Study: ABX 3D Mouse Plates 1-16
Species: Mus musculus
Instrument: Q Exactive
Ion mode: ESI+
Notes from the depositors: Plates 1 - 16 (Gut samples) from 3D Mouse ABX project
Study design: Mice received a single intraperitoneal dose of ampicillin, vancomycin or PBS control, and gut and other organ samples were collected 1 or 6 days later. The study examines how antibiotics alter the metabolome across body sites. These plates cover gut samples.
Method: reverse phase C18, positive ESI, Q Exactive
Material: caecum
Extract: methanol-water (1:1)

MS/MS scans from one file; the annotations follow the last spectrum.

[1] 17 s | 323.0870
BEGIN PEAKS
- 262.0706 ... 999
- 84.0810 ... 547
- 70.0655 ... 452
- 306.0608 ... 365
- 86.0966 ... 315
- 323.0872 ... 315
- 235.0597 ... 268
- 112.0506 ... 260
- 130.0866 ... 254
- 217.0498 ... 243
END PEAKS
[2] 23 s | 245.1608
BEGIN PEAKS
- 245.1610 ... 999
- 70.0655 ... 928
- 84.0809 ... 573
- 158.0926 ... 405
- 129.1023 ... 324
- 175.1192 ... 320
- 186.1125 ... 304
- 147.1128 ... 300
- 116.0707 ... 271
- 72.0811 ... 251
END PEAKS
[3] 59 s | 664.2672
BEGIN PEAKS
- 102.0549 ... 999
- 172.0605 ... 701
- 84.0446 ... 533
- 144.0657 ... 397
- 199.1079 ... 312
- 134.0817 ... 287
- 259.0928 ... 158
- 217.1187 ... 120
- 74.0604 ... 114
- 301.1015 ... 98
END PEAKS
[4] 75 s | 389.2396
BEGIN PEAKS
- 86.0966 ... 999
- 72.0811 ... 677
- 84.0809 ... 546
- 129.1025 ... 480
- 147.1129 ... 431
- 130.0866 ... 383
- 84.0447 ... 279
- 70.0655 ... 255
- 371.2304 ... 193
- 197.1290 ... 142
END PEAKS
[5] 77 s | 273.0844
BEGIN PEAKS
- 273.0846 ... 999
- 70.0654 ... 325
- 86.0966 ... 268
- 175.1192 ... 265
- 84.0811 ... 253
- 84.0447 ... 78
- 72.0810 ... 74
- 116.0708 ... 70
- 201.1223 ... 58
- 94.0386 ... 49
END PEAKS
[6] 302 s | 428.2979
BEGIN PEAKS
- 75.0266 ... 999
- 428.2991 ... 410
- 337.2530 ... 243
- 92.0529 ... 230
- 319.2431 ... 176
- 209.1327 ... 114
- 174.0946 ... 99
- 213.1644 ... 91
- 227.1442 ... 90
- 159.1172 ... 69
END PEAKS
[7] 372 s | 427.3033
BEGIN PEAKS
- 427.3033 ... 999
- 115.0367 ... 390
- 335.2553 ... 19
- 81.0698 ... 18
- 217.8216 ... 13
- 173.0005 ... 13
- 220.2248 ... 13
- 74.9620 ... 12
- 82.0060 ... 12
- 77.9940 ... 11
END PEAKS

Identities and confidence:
1 (323.0870): Level 4: C14H14N2O7 | [M+H]+.
Fragment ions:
  323.0872 C14H15N2O7+ precursor
  306.0608 C14H12NO7+
  262.0706 C13H12NO5+
  235.0597 C12H11O5+
  217.0498 C12H9O4+
  84.0810 C5H10N+
  70.0655 C4H8N+
2 (245.1608): Likely formula C10H20N4O3 ([M+H]+, ion C10H21N4O3+). Confidence 0.87.
Fragment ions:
  245.1610 C10H21N4O3+ precursor
  186.1125 C9H16NO3+
  175.1192 C6H15N4O2+
  158.0926 C6H12N3O2+
  147.1128 C6H15N2O2+
  116.0707 C5H10NO2+
  84.0809 C5H10N+
  72.0811 C4H10N+
  70.0655 C4H8N+
Chance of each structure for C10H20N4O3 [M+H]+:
  C4:0 N-Acyl Arginine, CCCC(=O)NC(CCCNC(=N)N)C(=O)O (in silico) (0.07)
  CC(C)C(=O)NC(CCCNC(=N)N)C(=O)O (in silico) (0.04)
  other (0.89)
3 (664.2672): Likely formula C26H41N5O15 ([M+H]+, ion C26H42N5O15+). Confidence 0.92.
Fragment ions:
  259.0928 C10H15N2O6+
  217.1187 C9H17N2O4+
  199.1079 C9H15N2O3+
  172.0605 C7H10NO4+
  144.0657 C6H10NO3+
  134.0817 C5H12NO3+
  102.0549 C4H8NO2+
  84.0446 C4H6NO+
  74.0604 C3H8NO+
Chance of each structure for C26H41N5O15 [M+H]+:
  COC(=O)C(NC(=O)C(NC(=O)C(CCC(=O)O)NC(=O)C(CCC(=O)O)NC(=O)C(CCC(=O)O)NC(C)=O)C(C)O)C(C)O (in silico) (0.12)
  other (0.88)
4 (389.2396): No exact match. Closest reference: isoleucyl-lysine, CCC(C)C(N)C(=O)NC(CCCCN)C(=O)O ([M+H]+ 260.1969), shifted by +129.0426 (+C5H7NO3). Formula C17H32N4O6, [M+H]+. Treat the relationship as a lead only.
Fragment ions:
  371.2304 C17H31N4O5+
  197.1290 C10H17N2O2+
  147.1129 C6H15N2O2+
  130.0866 C6H12NO2+
  86.0966 C5H12N+
  84.0809 C5H10N+
  84.0447 C4H6NO+
  72.0811 C4H10N+
  70.0655 C4H8N+
5 (273.0844): The ion is C12H14N2NaO4+. This ion alone may not settle the call. Confidence 0.92.
Fragment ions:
  273.0846 C12H14N2NaO4+ precursor
  116.0708 C5H10NO2+
  84.0811 C5H10N+
  84.0447 C4H6NO+
  72.0810 C4H10N+
  70.0654 C4H8N+
6 (428.2979): Best ion formula, uncertain: C27H42NOS+.
Fragment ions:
  428.2991 C27H42NOS+ precursor
  337.2530 C24H33O+
  319.2431 C24H31+
  227.1442 C16H19O+
  213.1644 C16H21+
  209.1327 C16H17+
  174.0946 C8H16NOS+
  159.1172 C12H15+
  92.0529 C3H10NS+
  75.0266 C3H7S+
7 (427.3033): Likely formula C22H44O6 ([M+Na]+, ion C22H44NaO6+). Confidence 0.94.
Fragment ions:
  427.3033 C22H44NaO6+ precursor
  335.2553 C19H36NaO3+
  115.0367 C3H8NaO3+
  81.0698 C6H9+
